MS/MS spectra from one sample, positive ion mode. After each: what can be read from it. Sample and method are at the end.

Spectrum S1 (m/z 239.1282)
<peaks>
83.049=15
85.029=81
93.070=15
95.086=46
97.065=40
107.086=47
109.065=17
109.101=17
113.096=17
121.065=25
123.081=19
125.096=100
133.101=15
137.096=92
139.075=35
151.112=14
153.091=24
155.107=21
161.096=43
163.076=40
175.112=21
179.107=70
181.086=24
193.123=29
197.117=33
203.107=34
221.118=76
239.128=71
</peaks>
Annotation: C13H19O4+; most likely C13H18O4 as [M+H]+. No structure assigned. RT 379 s.

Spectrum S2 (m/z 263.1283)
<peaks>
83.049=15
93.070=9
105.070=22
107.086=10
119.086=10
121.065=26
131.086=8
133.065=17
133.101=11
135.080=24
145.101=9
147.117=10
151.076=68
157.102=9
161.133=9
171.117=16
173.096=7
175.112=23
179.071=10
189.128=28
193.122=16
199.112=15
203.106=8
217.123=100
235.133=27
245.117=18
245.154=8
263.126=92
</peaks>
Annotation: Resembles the [M+H]+ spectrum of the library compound (CC(C(=O)O)=C1CCC2(C)CCC(=O)C(C)C2C1=O, m/z 265.1434); the precursor differs by -H2. So [M+H]+ of C15H18O4. The formula is firmer than the structure. RT 380 s.

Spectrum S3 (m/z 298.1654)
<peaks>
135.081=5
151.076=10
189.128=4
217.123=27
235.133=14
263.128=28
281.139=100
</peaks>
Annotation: Main product ions: 281.139 C15H21O5+, 263.128 C15H19O4+, 235.133 C14H19O3+, 217.123 C14H17O2+. C15H24NO5+; most likely C15H20O5 as [M+NH4]+. No structure assigned. RT 380 s.

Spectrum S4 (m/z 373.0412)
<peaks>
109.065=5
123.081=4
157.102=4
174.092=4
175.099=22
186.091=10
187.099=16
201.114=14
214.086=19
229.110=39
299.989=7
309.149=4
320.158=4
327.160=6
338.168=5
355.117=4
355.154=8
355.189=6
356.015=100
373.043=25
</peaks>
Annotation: Unknown. RT 381 s.

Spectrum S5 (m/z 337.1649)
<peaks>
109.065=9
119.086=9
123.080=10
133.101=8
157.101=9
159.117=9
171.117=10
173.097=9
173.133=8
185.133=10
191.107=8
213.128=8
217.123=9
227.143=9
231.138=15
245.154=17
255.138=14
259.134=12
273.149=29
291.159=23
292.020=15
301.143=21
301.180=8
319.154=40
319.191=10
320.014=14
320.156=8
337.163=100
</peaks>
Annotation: Unassigned. RT 382 s.

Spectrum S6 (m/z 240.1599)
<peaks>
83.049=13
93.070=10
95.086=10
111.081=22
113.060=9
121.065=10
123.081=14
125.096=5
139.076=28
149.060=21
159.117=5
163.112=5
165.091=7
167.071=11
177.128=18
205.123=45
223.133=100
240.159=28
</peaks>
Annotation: The ion is C13H22NO3+. RT 383 s.

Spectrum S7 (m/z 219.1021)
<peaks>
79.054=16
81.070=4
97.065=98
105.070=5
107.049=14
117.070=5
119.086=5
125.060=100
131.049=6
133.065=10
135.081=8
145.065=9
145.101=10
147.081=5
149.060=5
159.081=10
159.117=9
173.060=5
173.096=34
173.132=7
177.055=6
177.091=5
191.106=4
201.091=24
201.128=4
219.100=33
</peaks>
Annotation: The ion is C13H15O3+. RT 385 s.

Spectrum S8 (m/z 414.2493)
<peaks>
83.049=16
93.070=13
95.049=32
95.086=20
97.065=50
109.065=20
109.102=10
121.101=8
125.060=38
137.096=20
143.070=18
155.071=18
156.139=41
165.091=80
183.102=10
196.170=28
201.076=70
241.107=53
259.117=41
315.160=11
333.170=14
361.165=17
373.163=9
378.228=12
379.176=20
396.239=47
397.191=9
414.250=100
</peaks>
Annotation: The ion is C21H36NO7+. RT 386 s.

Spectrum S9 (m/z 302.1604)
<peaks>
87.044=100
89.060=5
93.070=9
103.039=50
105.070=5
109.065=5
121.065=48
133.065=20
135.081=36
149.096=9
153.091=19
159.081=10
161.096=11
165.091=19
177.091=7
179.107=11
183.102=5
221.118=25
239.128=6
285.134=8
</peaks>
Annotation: C14H24NO6+; most likely C14H20O6 as [M+NH4]+. No structure assigned. RT 387 s.

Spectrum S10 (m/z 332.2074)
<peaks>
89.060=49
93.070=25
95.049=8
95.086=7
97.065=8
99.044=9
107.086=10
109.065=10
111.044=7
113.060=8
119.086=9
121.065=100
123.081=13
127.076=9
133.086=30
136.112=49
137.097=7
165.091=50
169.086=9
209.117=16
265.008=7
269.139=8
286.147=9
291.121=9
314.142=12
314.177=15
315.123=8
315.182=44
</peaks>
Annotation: The ion is C16H30NO6+. RT 387 s.

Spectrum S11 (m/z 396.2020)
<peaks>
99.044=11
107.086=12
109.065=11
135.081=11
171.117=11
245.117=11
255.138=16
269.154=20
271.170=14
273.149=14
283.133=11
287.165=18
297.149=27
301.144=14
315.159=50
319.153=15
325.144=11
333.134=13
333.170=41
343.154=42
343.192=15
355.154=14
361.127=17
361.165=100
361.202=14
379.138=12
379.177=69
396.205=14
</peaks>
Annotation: C20H30NO7+; most likely C20H26O7 as [M+NH4]+. No structure assigned. RT 388 s.

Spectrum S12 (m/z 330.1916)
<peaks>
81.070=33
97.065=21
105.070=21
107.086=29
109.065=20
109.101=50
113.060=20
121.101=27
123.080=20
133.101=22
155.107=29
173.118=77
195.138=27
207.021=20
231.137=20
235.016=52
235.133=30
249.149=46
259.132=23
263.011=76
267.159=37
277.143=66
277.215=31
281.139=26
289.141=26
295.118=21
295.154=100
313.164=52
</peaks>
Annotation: Main product ions: 313.164 C16H25O6+, 295.154 C16H23O5+, 277.143 C16H21O4+, 249.149 C15H21O3+, 173.118 C9H17O3+, 109.101 C8H13+. C16H28NO6+; most likely C16H24O6 as [M+NH4]+. No structure assigned. RT 388 s.
Possible structures for C16H24O6 [M+NH4]+ (probability): 6% COCC1C(=O)OC2OC3(C)CCC4C(C)CCC1C24OO3 | 4% CC1CCC2C(C)(COC=O)OC3OC4(C)CCC1C32OO4 | 4% CC1CCC2C(C)C(C(=O)O)OC3OC4(C)CCC1C32OO4 | 86% none of these

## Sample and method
Source given for the study: environmental samples
MS platform: Q Exactive
Sample: extract: PPL solid-phase extraction, methanol eluate; material: seawater dissolved organic matter extract; setting: dark incubation experiment
Project: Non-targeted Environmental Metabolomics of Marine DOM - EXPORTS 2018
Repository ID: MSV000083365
